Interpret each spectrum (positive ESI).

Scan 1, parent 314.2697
83.0870; 36
86.0964; 949 [C5H12N+]
87.0996; 57
95.0859; 46 [C7H11+]
132.1019; 999 [C6H14NO2+]
133.1056; 85
183.1750; 180 [C12H23O+]
268.2631; 121 [C17H34NO+ (loss of CH2O2)]
269.2641; 54
296.2518; 46
Interpretation: Ion C18H36NO3+, likely [M+H]+ of C18H35NO3; structure open. Observed at 5.3 min.
Ranked candidates for C18H35NO3 [M+H]+: 2-(dodecanoylamino)-4-methylpentanoic acid, CCCCCCCCCCCC(=O)NC(CC(C)C)C(=O)O: 0.30 | something else: 0.70

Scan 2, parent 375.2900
93.0703; 228 [C7H9+]
95.0872; 207
121.1023; 286
135.1177; 295 [C10H15+]
147.1173; 211 [C11H15+]
161.1344; 314
175.1460; 188
339.2686; 258 [C24H35O+ (loss of 2 H2O)]
357.2788; 999 [C24H37O2+ (loss of H2O)]
358.2792; 290
Interpretation: Ion formula C24H39O3+; adduct and structure open. Likely class: Steroids and steroid derivatives. Observed at 5.3 min.

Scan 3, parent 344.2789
76.0391; 999 [C2H6NO2+]
95.0847; 150 [C7H11+]
97.0650; 147 [C6H9O+]
97.1020; 109 [C7H13+]
135.1145; 145
163.1462; 99
251.2442; 137
326.2657; 473
327.2766; 208
344.2811; 328 [C19H38NO4+ precursor]
Interpretation: Ion formula C19H38NO4+; adduct and structure open. Likely class: Carboxylic acids and derivatives. Observed at 5.2 min.

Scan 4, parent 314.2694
86.0965; 798 [C5H12N+]
87.0998; 35
95.0874; 38
132.1020; 999 [C6H14NO2+]
133.1060; 46
183.1738; 162 [C12H23O+]
268.2657; 121
269.2660; 35
296.2592; 37
314.2679; 123 [C18H36NO3+ precursor]
Interpretation: Ion C18H36NO3+, likely [M+H]+ of C18H35NO3; structure open. Observed at 5.3 min.
Ranked candidates for C18H35NO3 [M+H]+: 2-(dodecanoylamino)-4-methylpentanoic acid, CCCCCCCCCCCC(=O)NC(CC(C)C)C(=O)O: 0.30 | something else: 0.70

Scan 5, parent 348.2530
85.1008; 21 [C6H13+]
95.0849; 18 [C7H11+]
103.0538; 86 [C8H7+]
109.1032; 29
120.0806; 999 [C8H10N+]
121.0835; 121
149.0629; 43
166.0867; 734 [C9H12NO2+]
167.0883; 78
183.1733; 43 [C12H23O+]
Interpretation: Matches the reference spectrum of N-Dodecanoylphenylalanine. Formula C21H33NO3, ion [M+H]+, structure C(=O)(O)C(Cc1ccccc1)NC(=O)CCCCCCCCCCC. Chain isomers are possible. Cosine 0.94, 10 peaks. Observed at 5.3 min.

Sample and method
Organism: Homo sapiens
MS platform: maXis
This injection: method: reverse phase C18, ESI positive, maXis II; material: feces; extract: methanol-water (1:1); clinical group: healthy
Dataset: twin study
Keywords: fecal, NAFLD, twins
Accession: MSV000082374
